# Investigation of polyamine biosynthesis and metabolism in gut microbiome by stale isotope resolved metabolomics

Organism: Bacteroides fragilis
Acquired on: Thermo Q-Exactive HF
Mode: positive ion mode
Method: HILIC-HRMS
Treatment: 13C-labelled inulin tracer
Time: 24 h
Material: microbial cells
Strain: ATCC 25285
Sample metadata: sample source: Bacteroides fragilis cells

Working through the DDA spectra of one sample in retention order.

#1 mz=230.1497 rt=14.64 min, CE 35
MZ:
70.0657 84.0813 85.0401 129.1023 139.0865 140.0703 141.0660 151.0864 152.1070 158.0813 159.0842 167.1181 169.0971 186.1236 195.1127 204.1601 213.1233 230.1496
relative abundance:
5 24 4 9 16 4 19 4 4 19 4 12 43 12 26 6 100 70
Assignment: Best ion formula, uncertain: C10H20N3O3+. Estimated probability 0.89.
Assigned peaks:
70.0657: C4H8N+
84.0813: C5H10N+
129.1023: C6H13N2O+
139.0865: C7H11N2O+ loss of C3H9NO2
141.0660: C6H9N2O2+ loss of C4H11NO
158.0813: C7H12NO3+ loss of C3H8N2
167.1181: C9H15N2O+ loss of CH5NO2
169.0971: C8H13N2O2+ loss of C2H7NO
186.1236: C8H16N3O2+ loss of C2H4O
195.1127: C10H15N2O2+ loss of H2O + NH3
213.1233: C10H17N2O3+ loss of NH3
230.1496: C10H20N3O3+ (precursor)

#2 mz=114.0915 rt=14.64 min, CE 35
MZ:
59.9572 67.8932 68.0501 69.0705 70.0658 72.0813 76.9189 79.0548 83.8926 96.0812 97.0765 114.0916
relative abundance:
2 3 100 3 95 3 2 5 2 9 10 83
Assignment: Composition C6H12NO+; not identified further. Estimated probability 1.00.
Assigned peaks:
68.0501: C4H6N+ loss of C2H6O
70.0658: C4H8N+ loss of C2H4O
79.0548: C6H7+ loss of H2O + NH3
96.0812: C6H10N+ loss of H2O
114.0916: C6H12NO+ (precursor)
Chance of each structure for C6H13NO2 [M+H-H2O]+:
Aminocaproic acid, NCCCCCC(=O)O: 30%
something else: 70%

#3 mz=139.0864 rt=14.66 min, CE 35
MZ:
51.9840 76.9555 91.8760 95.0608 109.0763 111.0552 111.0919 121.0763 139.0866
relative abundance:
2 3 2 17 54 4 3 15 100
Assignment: Composition C7H11N2O+; not identified further. Estimated probability 0.99.
Assigned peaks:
95.0608: C5H7N2+ loss of C2H4O
109.0763: C6H9N2+ loss of CH2O
111.0552: C5H7N2O+ loss of C2H4
111.0919: C6H11N2+ loss of CO
121.0763: C7H9N2+ loss of H2O
139.0866: C7H11N2O+ (precursor)

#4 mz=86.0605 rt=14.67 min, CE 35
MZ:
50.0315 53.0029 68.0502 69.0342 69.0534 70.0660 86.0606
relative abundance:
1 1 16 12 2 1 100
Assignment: Composition C4H8NO+; not identified further. Estimated probability 0.91.
Assigned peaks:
68.0502: C4H6N+ loss of H2O
69.0342: C4H5O+ loss of NH3
86.0606: C4H8NO+ (precursor)
Chance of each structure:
gamma-Aminobutyric acid, NCCCC(=O)O as [M+H-H2O]+: 14%
2-Pyrrolidinone, OC1=NCCC1 as [M+H]+: 4%
something else: 82%

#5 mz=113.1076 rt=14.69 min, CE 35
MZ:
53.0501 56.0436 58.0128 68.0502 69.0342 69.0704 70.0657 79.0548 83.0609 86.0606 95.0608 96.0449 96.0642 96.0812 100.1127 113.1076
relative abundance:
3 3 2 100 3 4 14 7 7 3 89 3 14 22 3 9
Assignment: Composition C6H13N2+; not identified further. Estimated probability 0.99.
Assigned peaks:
68.0502: C4H6N+ loss of C2H7N
69.0704: C5H9+ loss of CH4N2
70.0657: C4H8N+ loss of C2H5N
83.0609: C4H7N2+ loss of C2H6
96.0812: C6H10N+ loss of NH3
113.1076: C6H13N2+ (precursor)

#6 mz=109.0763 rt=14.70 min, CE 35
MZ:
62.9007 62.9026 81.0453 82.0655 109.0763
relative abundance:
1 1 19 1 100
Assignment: Composition C6H9N2+; not identified further. Estimated probability 1.00.
Assigned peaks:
81.0453: C4H5N2+ loss of C2H4
82.0655: C5H8N+ loss of HCN
109.0763: C6H9N2+ (precursor)

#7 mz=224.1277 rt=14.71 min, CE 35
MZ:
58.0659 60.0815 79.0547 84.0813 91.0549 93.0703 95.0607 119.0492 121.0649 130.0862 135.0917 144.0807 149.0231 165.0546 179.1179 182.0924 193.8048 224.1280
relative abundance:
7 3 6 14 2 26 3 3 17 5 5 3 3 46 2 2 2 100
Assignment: Composition C12H18NO3+; not identified further. Estimated probability 1.00.
Assigned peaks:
58.0659: C3H8N+
60.0815: C3H10N+
79.0547: C6H7+
84.0813: C5H10N+
91.0549: C7H7+
93.0703: C7H9+
119.0492: C8H7O+
121.0649: C8H9O+
130.0862: C6H12NO2+ loss of C6H6O
144.0807: C10H10N+ loss of C2H8O3
165.0546: C9H9O3+ loss of C3H9N
224.1280: C12H18NO3+ (precursor)

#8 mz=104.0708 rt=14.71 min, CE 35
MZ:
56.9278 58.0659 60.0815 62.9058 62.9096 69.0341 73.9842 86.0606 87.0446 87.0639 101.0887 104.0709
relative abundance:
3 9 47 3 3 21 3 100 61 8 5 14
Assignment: Likely formula C4H9NO2 ([M+H]+, ion C4H10NO2+). Estimated probability 0.90.
Assigned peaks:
58.0659: C3H8N+ loss of CH2O2
60.0815: C3H10N+ loss of CO2
69.0341: C4H5O+ loss of H2O + NH3
86.0606: C4H8NO+ loss of H2O
87.0446: C4H7O2+ loss of NH3
104.0709: C4H10NO2+ (precursor)
Chance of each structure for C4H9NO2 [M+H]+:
gamma-Aminobutyric acid, NCCCC(=O)O: 35%
something else: 65%

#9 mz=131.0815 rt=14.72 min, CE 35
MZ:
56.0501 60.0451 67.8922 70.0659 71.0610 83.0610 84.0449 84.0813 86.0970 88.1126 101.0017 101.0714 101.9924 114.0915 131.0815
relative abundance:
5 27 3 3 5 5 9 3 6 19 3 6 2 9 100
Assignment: Composition C5H11N2O2+; not identified further. Estimated probability 0.94.
Assigned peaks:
56.0501: C3H6N+ loss of C2H5NO2
60.0451: C2H6NO+ loss of C3H5NO
70.0659: C4H8N+ loss of CH3NO2
71.0610: C3H7N2+ loss of C2H4O2
83.0610: C4H7N2+ loss of CH4O2
84.0449: C4H6NO+ loss of CH5NO
101.0714: C4H9N2O+ loss of CH2O
131.0815: C5H11N2O2+ (precursor)

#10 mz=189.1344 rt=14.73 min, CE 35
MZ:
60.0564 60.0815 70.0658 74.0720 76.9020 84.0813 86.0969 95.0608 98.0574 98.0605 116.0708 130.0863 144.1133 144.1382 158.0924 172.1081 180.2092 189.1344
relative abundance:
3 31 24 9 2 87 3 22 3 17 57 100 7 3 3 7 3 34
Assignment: Composition C7H17N4O2+; not identified further. Estimated probability 1.00.
Assigned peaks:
60.0815: C3H10N+
70.0658: C4H8N+
84.0813: C5H10N+
95.0608: C5H7N2+ loss of C2H10N2O2
98.0605: C5H8NO+ loss of C2H9N3O
116.0708: C5H10NO2+ loss of C2H7N3
130.0863: C6H12NO2+ loss of CH5N3
144.1133: C6H14N3O+ loss of CH3NO
172.1081: C7H14N3O2+ loss of NH3
189.1344: C7H17N4O2+ (precursor)

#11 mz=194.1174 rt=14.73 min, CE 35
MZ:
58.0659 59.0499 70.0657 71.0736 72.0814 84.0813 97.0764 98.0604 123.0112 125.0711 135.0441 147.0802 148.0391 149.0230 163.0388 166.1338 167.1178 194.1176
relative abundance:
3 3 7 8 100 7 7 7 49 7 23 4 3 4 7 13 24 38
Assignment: Composition C11H16NO2+; not identified further. Estimated probability 0.99.
Assigned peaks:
70.0657: C4H8N+
72.0814: C4H10N+
84.0813: C5H10N+
98.0604: C5H8NO+ loss of C6H8O
135.0441: C8H7O2+ loss of C3H9N
147.0802: C10H11O+ loss of CH5NO
194.1176: C11H16NO2+ (precursor)
Chance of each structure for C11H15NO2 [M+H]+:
3,4-Methylenedioxy-N-methylamphetamine (MDMA), CNC(C)Cc1ccc2c(c1)OCO2: 27%
1,3-Benzodioxolylbutanamine, CCC(N)Cc1ccc2c(c1)OCO2: 6%
something else: 67%

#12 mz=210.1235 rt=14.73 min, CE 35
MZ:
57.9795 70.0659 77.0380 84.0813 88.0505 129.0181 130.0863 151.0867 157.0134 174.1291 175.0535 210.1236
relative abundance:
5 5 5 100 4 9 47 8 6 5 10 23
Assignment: Composition C10H16N3O2+; not identified further. Estimated probability 0.97.
Assigned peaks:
70.0659: C4H8N+
77.0380: C6H5+
84.0813: C5H10N+
130.0863: C6H12NO2+ loss of C4H4N2
151.0867: C8H11N2O+ loss of C2H5NO
210.1236: C10H16N3O2+ (precursor)

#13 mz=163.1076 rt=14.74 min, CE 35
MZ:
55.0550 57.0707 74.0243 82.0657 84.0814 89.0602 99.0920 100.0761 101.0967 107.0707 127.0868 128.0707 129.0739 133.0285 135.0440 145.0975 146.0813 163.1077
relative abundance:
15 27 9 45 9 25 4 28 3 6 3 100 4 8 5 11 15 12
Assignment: Likely formula C6H14N2O3 ([M+H]+, ion C6H15N2O3+). Estimated probability 0.99.
Assigned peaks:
55.0550: C4H7+
57.0707: C4H9+
74.0243: C2H4NO2+ loss of C4H11NO
82.0657: C5H8N+ loss of CH7NO3
84.0814: C5H10N+ loss of CH5NO3
89.0602: C4H9O2+ loss of C2H6N2O
99.0920: C5H11N2+ loss of CH2O2 + H2O
100.0761: C5H10NO+ loss of CH5NO2
107.0707: C4H11O3+ loss of C2H4N2
128.0707: C6H10NO2+ loss of H2O + NH3
145.0975: C6H13N2O2+ loss of H2O
146.0813: C6H12NO3+ loss of NH3
163.1077: C6H15N2O3+ (precursor)
Chance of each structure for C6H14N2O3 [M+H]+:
5-hydroxylysine, NCC(O)CCC(N)C(=O)O: 44%
2,6-diamino-6-hydroxyhexanoic acid, NC(O)CCCC(N)C(=O)O: 13%
4-hydroxylysine, NCCC(O)CC(N)C(=O)O: 5%
something else: 38%

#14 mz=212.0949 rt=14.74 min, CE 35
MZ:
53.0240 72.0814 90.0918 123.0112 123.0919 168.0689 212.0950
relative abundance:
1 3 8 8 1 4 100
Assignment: Composition C7H18NO4S+; not identified further. Estimated probability 1.00.
Assigned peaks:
72.0814: C4H10N+
90.0918: C4H12NO+
123.0112: C3H7O3S+ loss of C4H11NO
168.0689: C5H14NO3S+ loss of C2H4O
212.0950: C7H18NO4S+ (precursor)
Chance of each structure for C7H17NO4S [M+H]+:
C[N+](C)(CCO)CCCS(=O)(=O)[O-]: 30%
something else: 70%

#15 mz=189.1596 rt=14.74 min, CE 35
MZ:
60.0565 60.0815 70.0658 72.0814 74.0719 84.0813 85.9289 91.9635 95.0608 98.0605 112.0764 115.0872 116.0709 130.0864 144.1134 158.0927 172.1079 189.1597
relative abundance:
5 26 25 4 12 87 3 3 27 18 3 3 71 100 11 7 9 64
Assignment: Composition C9H21N2O2+; not identified further. Likely class: Carboxylic acids and derivatives. Estimated probability 1.00.
Assigned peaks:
60.0815: C3H10N+
70.0658: C4H8N+
84.0813: C5H10N+
95.0608: C5H7N2+ loss of C4H14O2
98.0605: C5H8NO+ loss of C4H13NO
116.0709: C5H10NO2+ loss of C4H11N
130.0864: C6H12NO2+ loss of C3H9N
189.1597: C9H21N2O2+ (precursor)

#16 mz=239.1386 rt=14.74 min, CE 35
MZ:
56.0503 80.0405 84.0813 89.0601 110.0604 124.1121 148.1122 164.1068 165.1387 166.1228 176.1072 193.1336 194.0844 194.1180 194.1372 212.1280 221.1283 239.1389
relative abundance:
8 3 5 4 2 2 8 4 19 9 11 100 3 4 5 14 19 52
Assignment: Composition C12H19N2O3+; not identified further. Estimated probability 0.98.
Assigned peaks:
56.0503: C3H6N+
84.0813: C5H10N+
148.1122: C10H14N+ loss of C2H5NO3
164.1068: C10H14NO+ loss of C2H5NO2
165.1387: C10H17N2+ loss of C2H2O3
166.1228: C10H16NO+ loss of C2H3NO2
176.1072: C11H14NO+ loss of CH5NO2
193.1336: C11H17N2O+ loss of CH2O2
212.1280: C11H18NO3+ loss of HCN
221.1283: C12H17N2O2+ loss of H2O
239.1389: C12H19N2O3+ (precursor)
Chance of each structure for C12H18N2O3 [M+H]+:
O=C(O)C1C2CNCC(C2)C2CCCC(=O)N21: 4%
2-amino-6-(2-formyl-5-methylpyrrol-1-yl)hexanoic acid, Cc1ccc(C=O)n1CCCCC(N)C(=O)O (in silico): 4%
O=C(O)C1CC2(CN1)CC1(CCCC1)NC2=O: 3%
something else: 89%

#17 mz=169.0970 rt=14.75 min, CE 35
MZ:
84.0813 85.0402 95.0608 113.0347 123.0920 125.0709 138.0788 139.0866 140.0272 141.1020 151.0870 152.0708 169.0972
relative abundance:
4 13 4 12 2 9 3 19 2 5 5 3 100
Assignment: Composition C8H13N2O2+; not identified further. Estimated probability 1.00.
Assigned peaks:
84.0813: C5H10N+ loss of C3H3NO2
85.0402: C3H5N2O+ loss of C5H8O
95.0608: C5H7N2+ loss of C3H6O2
113.0347: C4H5N2O2+ loss of C4H8
123.0920: C7H11N2+ loss of CH2O2
125.0709: C6H9N2O+ loss of C2H4O
138.0788: C7H10N2O+•
139.0866: C7H11N2O+ loss of CH2O
141.1020: C7H13N2O+ loss of CO
151.0870: C8H11N2O+ loss of H2O
152.0708: C8H10NO2+ loss of NH3
169.0972: C8H13N2O2+ (precursor)

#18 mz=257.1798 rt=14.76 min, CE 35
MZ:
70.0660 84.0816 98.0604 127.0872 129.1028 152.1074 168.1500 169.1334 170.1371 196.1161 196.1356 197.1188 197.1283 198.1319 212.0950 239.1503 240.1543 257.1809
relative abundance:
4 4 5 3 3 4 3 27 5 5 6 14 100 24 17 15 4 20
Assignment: Not annotated.

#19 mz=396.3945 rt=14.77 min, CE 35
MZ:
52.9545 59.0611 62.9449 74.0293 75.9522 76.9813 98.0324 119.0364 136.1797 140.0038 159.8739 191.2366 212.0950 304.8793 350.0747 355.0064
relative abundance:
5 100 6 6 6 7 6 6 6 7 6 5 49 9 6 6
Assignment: Composition C24H50N3O+; not identified further. This ion alone may not settle the call. Estimated probability 0.93.
Assigned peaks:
59.0611: C2H7N2+

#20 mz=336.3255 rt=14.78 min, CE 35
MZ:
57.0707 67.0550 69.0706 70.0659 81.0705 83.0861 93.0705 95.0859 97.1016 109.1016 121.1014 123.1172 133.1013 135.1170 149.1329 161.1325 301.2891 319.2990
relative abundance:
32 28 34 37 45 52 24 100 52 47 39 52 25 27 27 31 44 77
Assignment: Composition C22H42NO+; not identified further. Estimated probability 0.96.
Assigned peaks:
57.0707: C4H9+
67.0550: C5H7+
69.0706: C5H9+
70.0659: C4H8N+
81.0705: C6H9+
83.0861: C6H11+
93.0705: C7H9+
95.0859: C7H11+
97.1016: C7H13+
109.1016: C8H13+
121.1014: C9H13+
123.1172: C9H15+
133.1013: C10H13+
135.1170: C10H15+
149.1329: C11H17+
161.1325: C12H17+
301.2891: C22H37+ loss of H2O + NH3

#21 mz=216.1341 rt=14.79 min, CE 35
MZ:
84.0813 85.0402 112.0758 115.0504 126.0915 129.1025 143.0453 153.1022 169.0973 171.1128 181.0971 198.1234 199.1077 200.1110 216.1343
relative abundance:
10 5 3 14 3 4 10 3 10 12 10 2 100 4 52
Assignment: Composition C9H18N3O3+; not identified further. Likely class: Carboxylic acids and derivatives. Estimated probability 0.99.
Assigned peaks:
84.0813: C5H10N+
85.0402: C3H5N2O+
115.0504: C4H7N2O2+
129.1025: C6H13N2O+ loss of C3H5NO2
143.0453: C5H7N2O3+ loss of C4H11N
169.0973: C8H13N2O2+ loss of CH5NO
171.1128: C8H15N2O2+ loss of CH3NO
181.0971: C9H13N2O2+ loss of H2O + NH3
199.1077: C9H15N2O3+ loss of NH3
216.1343: C9H18N3O3+ (precursor)

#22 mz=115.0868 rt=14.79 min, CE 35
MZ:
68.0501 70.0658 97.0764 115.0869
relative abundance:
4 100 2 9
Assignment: Likely formula C5H10N2O ([M+H]+, ion C5H11N2O+). Estimated probability 0.92.
Assigned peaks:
70.0658: C4H8N+ loss of CH3NO
115.0869: C5H11N2O+ (precursor)
Chance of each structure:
3-aminopiperidin-2-one, NC1CCCNC1=O as [M+H]+: 23%
Ornithine, NCCCC(N)C(=O)O as [M+H-H2O]+: 18%
prolinamide, NC(=O)C1CCCN1 as [M+H]+: 11%
something else: 48%

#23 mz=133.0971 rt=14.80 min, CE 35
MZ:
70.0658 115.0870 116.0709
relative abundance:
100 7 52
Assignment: Composition C5H13N2O2+; not identified further. Estimated probability 1.00.
Assigned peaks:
70.0658: C4H8N+ loss of CH5NO2
115.0870: C5H11N2O+ loss of H2O
116.0709: C5H10NO2+ loss of NH3

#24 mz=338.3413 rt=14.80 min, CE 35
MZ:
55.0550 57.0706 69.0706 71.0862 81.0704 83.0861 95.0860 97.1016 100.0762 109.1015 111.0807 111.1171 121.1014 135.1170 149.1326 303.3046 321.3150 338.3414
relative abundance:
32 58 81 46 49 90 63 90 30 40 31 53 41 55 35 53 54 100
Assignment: Composition C22H44NO+; not identified further. Likely class: Fatty Acyls. Estimated probability 1.00.
Assigned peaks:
55.0550: C4H7+
57.0706: C4H9+
69.0706: C5H9+
71.0862: C5H11+
81.0704: C6H9+
83.0861: C6H11+
95.0860: C7H11+
97.1016: C7H13+
100.0762: C5H10NO+
109.1015: C8H13+
111.0807: C7H11O+
111.1171: C8H15+
121.1014: C9H13+
135.1170: C10H15+
149.1326: C11H17+
303.3046: C22H39+ loss of H2O + NH3
321.3150: C22H41O+ loss of NH3
338.3414: C22H44NO+ (precursor)

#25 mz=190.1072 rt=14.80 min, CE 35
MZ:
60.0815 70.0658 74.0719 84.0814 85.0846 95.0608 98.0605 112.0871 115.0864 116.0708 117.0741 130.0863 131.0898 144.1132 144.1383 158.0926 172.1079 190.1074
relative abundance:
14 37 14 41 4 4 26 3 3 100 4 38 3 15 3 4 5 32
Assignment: Composition C8H16NO4+; not identified further. Likely class: Carboxylic acids and derivatives. Estimated probability 0.99.
Assigned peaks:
60.0815: C3H10N+
70.0658: C4H8N+
84.0814: C5H10N+
98.0605: C5H8NO+ loss of C3H8O3
116.0708: C5H10NO2+ loss of C3H6O2
130.0863: C6H12NO2+ loss of C2H4O2
190.1074: C8H16NO4+ (precursor)

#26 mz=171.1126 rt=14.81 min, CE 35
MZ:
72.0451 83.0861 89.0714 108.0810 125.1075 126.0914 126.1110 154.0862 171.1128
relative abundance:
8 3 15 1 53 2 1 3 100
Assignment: Likely formula C8H14N2O2 ([M+H]+, ion C8H15N2O2+). Likely class: Carboxylic acids and derivatives. Estimated probability 0.85.
Assigned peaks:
72.0451: C3H6NO+ loss of C5H9NO
83.0861: C6H11+ loss of C2H4N2O2
89.0714: C3H9N2O+ loss of C5H6O
125.1075: C7H13N2+ loss of CH2O2
154.0862: C8H12NO2+ loss of NH3
171.1128: C8H15N2O2+ (precursor)

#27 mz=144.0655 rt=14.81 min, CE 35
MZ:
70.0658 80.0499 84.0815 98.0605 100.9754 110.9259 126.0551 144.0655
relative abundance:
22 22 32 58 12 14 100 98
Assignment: Composition C6H10NO3+; not identified further. Estimated probability 1.00.
Assigned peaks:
70.0658: C4H8N+ loss of C2H2O3
80.0499: C5H6N+ loss of CH2O2 + H2O
98.0605: C5H8NO+ loss of CH2O2
126.0551: C6H8NO2+ loss of H2O
144.0655: C6H10NO3+ (precursor)

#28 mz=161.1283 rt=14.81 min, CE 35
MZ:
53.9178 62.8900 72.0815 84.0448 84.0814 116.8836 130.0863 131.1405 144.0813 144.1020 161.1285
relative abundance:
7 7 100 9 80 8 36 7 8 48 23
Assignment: Composition C7H17N2O2+; not identified further. Likely class: Carboxylic acids and derivatives. Estimated probability 1.00.
Assigned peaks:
72.0815: C4H10N+ loss of C3H7NO2
84.0448: C4H6NO+ loss of C3H11NO
84.0814: C5H10N+ loss of C2H7NO2
130.0863: C6H12NO2+ loss of CH5N
144.1020: C7H14NO2+ loss of NH3
161.1285: C7H17N2O2+ (precursor)

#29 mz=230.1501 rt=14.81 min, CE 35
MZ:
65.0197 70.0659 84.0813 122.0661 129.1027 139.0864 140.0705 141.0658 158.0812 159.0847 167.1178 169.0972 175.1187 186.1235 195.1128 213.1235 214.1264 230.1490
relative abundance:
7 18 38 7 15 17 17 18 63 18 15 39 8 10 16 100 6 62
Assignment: Best ion formula, uncertain: C10H20N3O3+. Estimated probability 0.89.
Assigned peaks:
70.0659: C4H8N+
84.0813: C5H10N+
129.1027: C6H13N2O+
139.0864: C7H11N2O+ loss of C3H9NO2
140.0705: C7H10NO2+ loss of C3H10N2O
141.0658: C6H9N2O2+ loss of C4H11NO
158.0812: C7H12NO3+ loss of C3H8N2
167.1178: C9H15N2O+ loss of CH5NO2
169.0972: C8H13N2O2+ loss of C2H7NO
186.1235: C8H16N3O2+ loss of C2H4O
195.1128: C10H15N2O2+ loss of H2O + NH3
213.1235: C10H17N2O3+ loss of NH3
230.1490: C10H20N3O3+ (precursor)
